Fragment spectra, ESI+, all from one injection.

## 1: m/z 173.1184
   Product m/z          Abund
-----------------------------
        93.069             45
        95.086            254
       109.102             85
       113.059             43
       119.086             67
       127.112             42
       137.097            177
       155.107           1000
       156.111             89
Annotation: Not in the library, but it fragments like delta-Decalactone (CCCCCC1CCCC(=O)O1) offset by +1.9793 = +O -CH2. 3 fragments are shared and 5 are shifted. Formula C9H16O3, [M+H]+. The formula is firmer than the structure. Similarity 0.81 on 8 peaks. Elutes at 201 s.
Fragment ions: 155.107 C9H15O2+; 137.097 C9H13O+; 127.112 C8H15O+; 109.102 C8H13+; 95.086 C7H11+

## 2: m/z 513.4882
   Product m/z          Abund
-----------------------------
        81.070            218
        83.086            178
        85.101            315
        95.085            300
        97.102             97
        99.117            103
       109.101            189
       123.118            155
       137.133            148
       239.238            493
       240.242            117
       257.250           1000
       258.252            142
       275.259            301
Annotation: Ion formula C32H65O4+; adduct and structure open. Estimated probability 1.00. Elutes at 431 s.
Fragment ions: 275.259 C16H35O3+; 257.250 C16H33O2+; 239.238 C16H31O+; 137.133 C10H17+; 123.118 C9H15+; 99.117 C7H15+; 97.102 C7H13+; 95.085 C7H11+; 85.101 C6H13+; 83.086 C6H11+; 81.070 C6H9+

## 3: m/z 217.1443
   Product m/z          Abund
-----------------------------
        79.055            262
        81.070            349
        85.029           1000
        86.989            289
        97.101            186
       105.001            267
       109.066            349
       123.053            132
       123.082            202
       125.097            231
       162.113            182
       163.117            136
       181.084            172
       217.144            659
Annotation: Ion formula C11H21O4+; adduct and structure open. Estimated probability 0.99. Elutes at 170 s.
Fragment ions: 217.144 C11H21O4+ (precursor); 125.097 C8H13O+; 123.082 C8H11O+; 109.066 C7H9O+; 85.029 C4H5O2+; 81.070 C6H9+; 79.055 C6H7+
Structure candidates for C11H20O4 [M+H]+, most likely first: 0.25 Dimethyl azelate, COC(=O)CCCCCCCC(=O)OC; 0.03 Xylariolide A, CCC(C)C(O)C1(C)OC(=O)C(C)C1O; 0.72 none of these

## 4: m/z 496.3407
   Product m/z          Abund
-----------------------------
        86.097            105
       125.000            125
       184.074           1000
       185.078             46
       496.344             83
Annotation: Ion formula C24H51NO7P+; adduct and structure open. Class: Glycerophospholipids. Estimated probability 1.00. Elutes at 303 s.
Fragment ions: 496.344 C24H51NO7P+ (precursor); 184.074 C5H15NO4P+; 125.000 C2H6O4P+; 86.097 C5H12N+

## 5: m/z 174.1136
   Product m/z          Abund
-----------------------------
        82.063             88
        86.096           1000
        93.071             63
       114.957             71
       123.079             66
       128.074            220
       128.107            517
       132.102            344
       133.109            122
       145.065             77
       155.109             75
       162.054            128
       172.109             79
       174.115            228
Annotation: Likely formula C8H15NO3 ([M+H]+, ion C8H16NO3+). Class: Carboxylic acids and derivatives. Estimated probability 0.94. Elutes at 170 s.
Fragment ions: 132.102 C6H14NO2+; 128.107 C7H14NO+; 86.096 C5H12N+
Structure candidates for C8H15NO3 [M+H]+, most likely first: 0.26 N-acetyl-l-leucine, CC(=O)NC(CC(C)C)C(=O)O; 0.16 N-Acetyl-allo-isoleucine, CCC(C)C(NC(C)=O)C(=O)O; 0.05 N-acetyl-d-norleucine, CCCCC(NC(C)=O)C(=O)O; 0.53 none of these

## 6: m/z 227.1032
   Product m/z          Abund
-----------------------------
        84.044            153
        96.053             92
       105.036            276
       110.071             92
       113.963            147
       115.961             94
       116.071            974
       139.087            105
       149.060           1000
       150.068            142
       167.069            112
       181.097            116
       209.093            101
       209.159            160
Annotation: Ion formula C10H15N2O4+; adduct and structure open. Estimated probability 0.93. Elutes at 146 s.
Fragment ions: 209.093 C10H13N2O3+; 150.068 C9H10O2+•; 149.060 C9H9O2+; 139.087 C7H11N2O+; 116.071 C5H10NO2+; 84.044 C4H6NO+
Structure candidates for C10H14N2O4 [M+H]+, most likely first: 0.13 Carbidopa, CC(Cc1ccc(O)c(O)c1)(NN)C(=O)O; 0.03 C=C(NC(C)=O)C(=O)N1CCCC1C(=O)O (in silico); 0.84 none of these

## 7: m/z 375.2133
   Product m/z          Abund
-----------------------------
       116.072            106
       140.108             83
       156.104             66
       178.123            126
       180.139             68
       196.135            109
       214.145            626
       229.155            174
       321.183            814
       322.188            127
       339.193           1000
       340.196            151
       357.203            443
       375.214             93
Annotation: Ion formula C17H31N2O7+; adduct and structure open. May be an in-source fragment. Estimated probability 0.96. Elutes at 160 s.
Fragment ions: 375.214 C17H31N2O7+ (precursor); 357.203 C17H29N2O6+; 339.193 C17H27N2O5+; 321.183 C17H25N2O4+; 229.155 C11H21N2O3+; 214.145 C11H20NO3+; 180.139 C11H18NO+; 178.123 C11H16NO+; 140.108 C8H14NO+; 116.072 C5H10NO2+

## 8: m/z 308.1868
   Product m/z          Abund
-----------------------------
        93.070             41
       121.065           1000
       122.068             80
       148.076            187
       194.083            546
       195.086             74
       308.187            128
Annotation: Likely formula C17H25NO4 ([M+H]+, ion C17H26NO4+). Class: Carboxylic acids and derivatives. Estimated probability 0.99. Elutes at 178 s.
Fragment ions: 308.187 C17H26NO4+ (precursor); 194.083 C10H12NO3+; 148.076 C9H10NO+; 121.065 C8H9O+; 93.070 C7H9+
Structure candidates for C17H25NO4 [M+H]+, most likely first: 0.17 CCCCCC(=O)CC(NCCc1ccc(O)cc1)C(=O)O (in silico); 0.83 none of these

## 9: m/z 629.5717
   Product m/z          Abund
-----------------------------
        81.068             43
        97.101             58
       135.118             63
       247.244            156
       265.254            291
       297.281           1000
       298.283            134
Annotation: Ion formula C38H77O6+; adduct and structure open. Class: Fatty Acyls. Estimated probability 0.99. Elutes at 415 s.
Fragment ions: 297.281 C19H37O2+; 265.254 C18H33O+; 247.244 C18H31+; 135.118 C10H15+; 97.101 C7H13+

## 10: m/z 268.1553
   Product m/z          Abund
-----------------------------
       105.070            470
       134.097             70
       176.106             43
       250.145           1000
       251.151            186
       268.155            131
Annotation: Likely formula C14H21NO4 ([M+H]+, ion C14H22NO4+). Estimated probability 0.93. Elutes at 161 s.
Fragment ions: 268.155 C14H22NO4+ (precursor); 250.145 C14H20NO3+; 134.097 C9H12N+; 105.070 C8H9+
Structure candidates for C14H21NO4 [M+H]+, most likely first: 0.11 CC1OC(O)C(NCCc2ccccc2)C(O)C1O (in silico); 0.05 2-methyl-6-(2-phenylethylamino)oxane-3,4,5-triol, CC1OC(NCCc2ccccc2)C(O)C(O)C1O; 0.84 none of these

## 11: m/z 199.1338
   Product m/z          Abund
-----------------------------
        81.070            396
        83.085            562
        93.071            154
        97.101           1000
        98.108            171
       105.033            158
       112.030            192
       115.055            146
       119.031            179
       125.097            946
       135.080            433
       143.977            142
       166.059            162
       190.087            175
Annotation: Ion formula C11H19O3+; adduct and structure open. Estimated probability 0.97. Elutes at 222 s.
Fragment ions: 135.080 C9H11O+; 125.097 C8H13O+; 115.055 C9H7+; 97.101 C7H13+; 93.071 C7H9+; 83.085 C6H11+; 81.070 C6H9+

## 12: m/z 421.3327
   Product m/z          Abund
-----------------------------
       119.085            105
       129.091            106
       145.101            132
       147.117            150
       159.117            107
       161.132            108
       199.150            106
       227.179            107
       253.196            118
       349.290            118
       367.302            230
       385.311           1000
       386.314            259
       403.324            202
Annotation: Ion formula C26H45O4+; adduct and structure open. Class: Steroids and steroid derivatives. Estimated probability 1.00. Elutes at 229 s.
Fragment ions: 403.324 C26H43O3+; 385.311 C26H41O2+; 367.302 C26H39O+; 349.290 C26H37+; 161.132 C12H17+; 159.117 C12H15+; 147.117 C11H15+; 145.101 C11H13+; 129.091 C7H13O2+; 119.085 C9H11+

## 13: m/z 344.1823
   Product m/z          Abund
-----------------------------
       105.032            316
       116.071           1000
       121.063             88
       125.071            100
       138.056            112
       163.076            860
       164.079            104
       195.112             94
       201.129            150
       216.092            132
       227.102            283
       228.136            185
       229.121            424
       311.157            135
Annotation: Ion formula C15H26N3O6+; adduct and structure open. Estimated probability 0.93. Elutes at 147 s.
Fragment ions: 229.121 C13H15N3O+•; 228.136 C10H18N3O3+; 201.129 C14H17O+; 163.076 C10H11O2+; 138.056 C7H8NO2+; 125.071 C6H9N2O+; 116.071 C5H10NO2+; 105.032 C5H3N3+•
Structure candidates for C15H25N3O6 [M+H]+, most likely first: 0.14 Glu-Val-Pro, CC(C)C(NC(=O)C(N)CCC(=O)O)C(=O)N1CCCC1C(=O)O; 0.13 Asp-Ile-Pro, CCC(C)C(NC(=O)C(N)CC(=O)O)C(=O)N1CCCC1C(=O)O; 0.10 Asp-Leu-Pro, CC(C)CC(NC(=O)C(N)CC(=O)O)C(=O)N1CCCC1C(=O)O; 0.63 none of these

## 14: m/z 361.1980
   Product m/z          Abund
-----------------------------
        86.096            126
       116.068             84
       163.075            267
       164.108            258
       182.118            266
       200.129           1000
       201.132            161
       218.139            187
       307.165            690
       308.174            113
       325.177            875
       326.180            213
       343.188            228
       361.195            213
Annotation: Likely formula C16H28N2O7 ([M+H]+, ion C16H29N2O7+). Class: Carboxylic acids and derivatives. Estimated probability 0.75. Elutes at 157 s.
Fragment ions: 361.195 C16H29N2O7+ (precursor); 343.188 C16H27N2O6+; 325.177 C16H25N2O5+; 308.174 C16H24N2O4+•; 307.165 C16H23N2O4+; 218.139 C10H20NO4+; 200.129 C10H18NO3+; 182.118 C10H16NO2+; 164.108 C10H14NO+; 163.075 C10H11O2+; 86.096 C5H12N+

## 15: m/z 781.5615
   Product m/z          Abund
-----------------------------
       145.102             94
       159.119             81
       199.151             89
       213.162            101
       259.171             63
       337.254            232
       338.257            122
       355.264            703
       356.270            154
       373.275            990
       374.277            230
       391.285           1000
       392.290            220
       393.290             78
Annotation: Ion formula C48H77O8+; adduct and structure open. Class: Steroids and steroid derivatives. Estimated probability 1.00. Elutes at 257 s.
Fragment ions: 391.285 C24H39O4+; 373.275 C24H37O3+; 355.264 C24H35O2+; 337.254 C24H33O+; 259.171 C17H23O2+; 145.102 C11H13+

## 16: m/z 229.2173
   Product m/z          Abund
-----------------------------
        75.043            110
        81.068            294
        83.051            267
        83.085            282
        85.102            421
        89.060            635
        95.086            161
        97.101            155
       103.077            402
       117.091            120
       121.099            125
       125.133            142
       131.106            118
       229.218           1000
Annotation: Ion formula C14H29O2+; adduct and structure open. Class: Fatty Acyls. Estimated probability 1.00. Elutes at 388 s.
Fragment ions: 229.218 C14H29O2+ (precursor); 125.133 C9H17+; 117.091 C6H13O2+; 103.077 C5H11O2+; 97.101 C7H13+; 95.086 C7H11+; 85.102 C6H13+; 83.085 C6H11+
Structure candidates for C14H28O2 [M+H]+, most likely first: 0.10 Ethyl dodecanoate, CCCCCCCCCCCC(=O)OCC; 0.10 Myristic acid, CCCCCCCCCCCCCC(=O)O; 0.09 Methyl tridecanoate, CCCCCCCCCCCCC(=O)OC; 0.71 none of these

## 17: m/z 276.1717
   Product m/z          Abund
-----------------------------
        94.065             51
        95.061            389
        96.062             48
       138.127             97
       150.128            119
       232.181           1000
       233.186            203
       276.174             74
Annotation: Ion formula C15H22N3O2+; adduct and structure open. Estimated probability 0.95. Elutes at 180 s.
Fragment ions: 276.174 C15H22N3O2+ (precursor); 232.181 C14H22N3+; 150.128 C10H16N+; 138.127 C9H16N+; 95.061 C5H7N2+; 94.065 C6H8N+
Structure candidates for C15H21N3O2 [M+H]+, most likely first: 0.12 CCCCCc1cccn1C(Cc1cnc[nH]1)C(=O)O (in silico); 0.88 none of these

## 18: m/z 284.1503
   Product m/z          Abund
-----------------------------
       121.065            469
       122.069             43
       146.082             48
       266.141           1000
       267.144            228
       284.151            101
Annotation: Likely formula C14H21NO5 ([M+H]+, ion C14H22NO5+). Estimated probability 0.91. Elutes at 124 s.
Fragment ions: 284.151 C14H22NO5+ (precursor); 266.141 C14H20NO4+; 146.082 C6H12NO3+; 121.065 C8H9O+

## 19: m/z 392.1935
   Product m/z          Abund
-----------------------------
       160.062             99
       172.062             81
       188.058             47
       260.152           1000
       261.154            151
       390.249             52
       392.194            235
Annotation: Likely formula C18H25N5O5 ([M+H]+, ion C18H26N5O5+). Class: Purine nucleosides. Estimated probability 0.94. Elutes at 173 s.
Fragment ions: 392.194 C18H26N5O5+ (precursor); 260.152 C13H18N5O+; 188.058 C8H6N5O+; 172.062 C8H6N5+
Structure candidates for C18H25N5O5 [M+H]+, most likely first: 0.19 CCCCCC(O)c1cnc2c3ncn(C4OC(CO)C(O)C4O)c3ncn12 (in silico); 0.12 CCCCCC(O)C#Cc1nc(N)c2ncn(C3OC(CO)C(O)C3O)c2n1; 0.69 none of these

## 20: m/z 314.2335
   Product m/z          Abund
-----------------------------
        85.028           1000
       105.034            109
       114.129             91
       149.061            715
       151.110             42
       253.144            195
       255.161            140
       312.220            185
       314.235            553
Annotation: Ion formula C17H32NO4+; adduct and structure open. Class: Fatty Acyls. Estimated probability 0.99. Elutes at 206 s.
Fragment ions: 314.235 C17H32NO4+ (precursor); 255.161 C14H23O4+; 149.061 C9H9O2+; 114.129 C7H16N+; 105.034 C7H5O+; 85.028 C4H5O2+

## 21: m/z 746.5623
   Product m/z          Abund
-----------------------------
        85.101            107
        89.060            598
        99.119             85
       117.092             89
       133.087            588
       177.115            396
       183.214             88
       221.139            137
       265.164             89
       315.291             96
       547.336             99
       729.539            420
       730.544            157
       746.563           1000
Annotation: Ion formula C37H80NO13+; adduct and structure open. Class: Organooxygen compounds. Estimated probability 0.96. Elutes at 368 s.
Fragment ions: 746.563 C37H80NO13+ (precursor); 729.539 C37H77O13+; 547.336 C24H51O13+; 315.291 C19H39O3+; 221.139 C10H21O5+; 177.115 C11H15NO+•; 133.087 C6H13O3+; 117.092 C6H13O2+; 89.060 C4H9O2+; 85.101 C6H13+

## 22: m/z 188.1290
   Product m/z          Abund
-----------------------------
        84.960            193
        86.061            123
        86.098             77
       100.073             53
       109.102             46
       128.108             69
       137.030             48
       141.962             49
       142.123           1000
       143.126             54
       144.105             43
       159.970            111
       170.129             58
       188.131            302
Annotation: Likely formula C9H17NO3 ([M+H]+, ion C9H18NO3+). Class: Carboxylic acids and derivatives. Estimated probability 0.92. Elutes at 49 s.
Fragment ions: 188.131 C9H18NO3+ (precursor); 142.123 C8H16NO+; 109.102 C8H13+; 86.061 C4H8NO+

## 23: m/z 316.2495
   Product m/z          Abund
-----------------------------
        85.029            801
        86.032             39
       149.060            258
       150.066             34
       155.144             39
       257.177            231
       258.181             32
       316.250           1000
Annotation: Ion formula C17H34NO4+; adduct and structure open. Class: Fatty Acyls. Estimated probability 1.00. Elutes at 218 s.
Fragment ions: 316.250 C17H34NO4+ (precursor); 155.144 C10H19O+; 149.060 C9H9O2+; 85.029 C4H5O2+

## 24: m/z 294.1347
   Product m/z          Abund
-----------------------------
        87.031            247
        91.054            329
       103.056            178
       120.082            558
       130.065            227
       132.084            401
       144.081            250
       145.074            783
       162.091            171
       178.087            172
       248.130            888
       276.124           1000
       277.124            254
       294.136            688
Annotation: Ion formula C15H20NO5+; adduct and structure open. Estimated probability 0.99. Elutes at 155 s.
Fragment ions: 294.136 C15H20NO5+ (precursor); 276.124 C15H18NO4+; 178.087 C10H12NO2+; 162.091 C10H12NO+; 144.081 C10H10N+; 130.065 C9H8N+; 120.082 C8H10N+; 91.054 C7H7+

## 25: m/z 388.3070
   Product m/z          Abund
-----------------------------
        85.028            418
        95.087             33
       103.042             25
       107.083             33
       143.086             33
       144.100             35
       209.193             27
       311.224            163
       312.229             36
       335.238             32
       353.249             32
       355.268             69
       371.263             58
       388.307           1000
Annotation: Ion formula C21H42NO5+; adduct and structure open. Class: Fatty Acyls. Estimated probability 0.95. Elutes at 222 s.
Fragment ions: 388.307 C21H42NO5+ (precursor); 311.224 C18H31O4+; 143.086 C11H11+; 85.028 C4H5O2+

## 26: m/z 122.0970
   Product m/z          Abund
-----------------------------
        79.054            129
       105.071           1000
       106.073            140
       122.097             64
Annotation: Ion formula C8H12N+; adduct and structure open. Class: Benzene and substituted derivatives. Estimated probability 1.00. Elutes at 90 s.
Fragment ions: 122.097 C8H12N+ (precursor); 105.071 C8H9+; 79.054 C6H7+

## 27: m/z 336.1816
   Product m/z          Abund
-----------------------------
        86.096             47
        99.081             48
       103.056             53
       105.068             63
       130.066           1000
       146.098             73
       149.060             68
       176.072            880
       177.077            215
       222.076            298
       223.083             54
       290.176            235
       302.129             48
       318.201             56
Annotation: Likely formula C18H25NO5 ([M+H]+, ion C18H26NO5+). Class: Carboxylic acids and derivatives. Estimated probability 0.95. Elutes at 183 s.
Fragment ions: 290.176 C17H24NO3+; 222.076 C11H12NO4+; 176.072 C10H10NO2+; 149.060 C9H9O2+; 146.098 C10H12N+; 130.066 C9H8N+; 99.081 C6H11O+
Structure candidates for C18H25NO5 [M+H]+, most likely first: 0.17 CCCCCC(=O)CC(NC(Cc1ccccc1)C(=O)O)C(=O)O (in silico); 0.83 none of these

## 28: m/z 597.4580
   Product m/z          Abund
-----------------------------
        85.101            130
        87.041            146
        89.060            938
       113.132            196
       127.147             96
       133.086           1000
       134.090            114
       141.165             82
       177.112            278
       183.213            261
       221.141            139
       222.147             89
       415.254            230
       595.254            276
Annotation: Likely formula C31H64O10 ([M+H]+, ion C31H65O10+). Class: Organooxygen compounds. Estimated probability 0.95. Elutes at 378 s.
Fragment ions: 415.254 C18H39O10+; 177.112 C8H17O4+; 133.086 C6H13O3+; 113.132 C8H17+; 89.060 C4H9O2+; 85.101 C6H13+
Structure candidates for C31H64O10 [M+H]+, most likely first: 0.26 CCCCCCCCCCCCCOCCOCCOCCOCCOCCOCCOCCOCCOCCO; 0.04 CC(C)CCCCCCCCCCOCCOCCOCCOCCOCCOCCOCCOCCOCCO; 0.03 CCCCCCCCCCC(C)COCCOCCOCCOCCOCCOCCOCCOCCOCCO; 0.67 none of these

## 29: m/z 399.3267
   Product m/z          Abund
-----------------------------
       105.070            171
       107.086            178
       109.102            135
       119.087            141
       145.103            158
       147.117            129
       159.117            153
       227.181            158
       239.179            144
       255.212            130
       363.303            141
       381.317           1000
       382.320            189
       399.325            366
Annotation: Ion formula C27H43O2+; adduct and structure open. Class: Steroids and steroid derivatives. Estimated probability 1.00. Elutes at 242 s.
Fragment ions: 399.325 C27H43O2+ (precursor); 381.317 C27H41O+; 255.212 C19H27+; 227.181 C17H23+; 159.117 C12H15+; 147.117 C11H15+; 145.103 C11H13+; 119.087 C9H11+; 109.102 C8H13+; 107.086 C8H11+; 105.070 C8H9+
Structure candidates for C27H44O3 [M+H-H2O]+, most likely first: 0.18 Secalciferol, C=C1CCC(O)CC1=CC=C1CCCC2(C)C1CCC2C(C)CCC(O)C(C)(C)O; 0.03 C=C1CCC(O)CC1=CC=C1CCCC2(C)C1CCC2C(C)CCCC(C)(O)CO; 0.79 none of these

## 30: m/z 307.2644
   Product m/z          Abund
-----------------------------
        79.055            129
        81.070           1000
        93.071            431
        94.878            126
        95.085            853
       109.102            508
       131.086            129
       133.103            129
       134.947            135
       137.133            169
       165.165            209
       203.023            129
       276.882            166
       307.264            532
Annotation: Ion formula C20H35O2+; adduct and structure open. Estimated probability 1.00. Elutes at 425 s.
Fragment ions: 307.264 C20H35O2+ (precursor); 165.165 C12H21+; 137.133 C10H17+; 131.086 C10H11+; 109.102 C8H13+; 95.085 C7H11+; 81.070 C6H9+; 79.055 C6H7+

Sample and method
Source: Homo sapiens
Instrument: maXis
Clinical group: rotavirus vaccine responder
Material: stool
Extract: ethanol extraction
Recent antibiotic use: <1 month
Dataset: CMI - UVA Fecal Metabolomics 10.11.2018
Keywords: CMI, GNPS, Fecal, Metabolomics
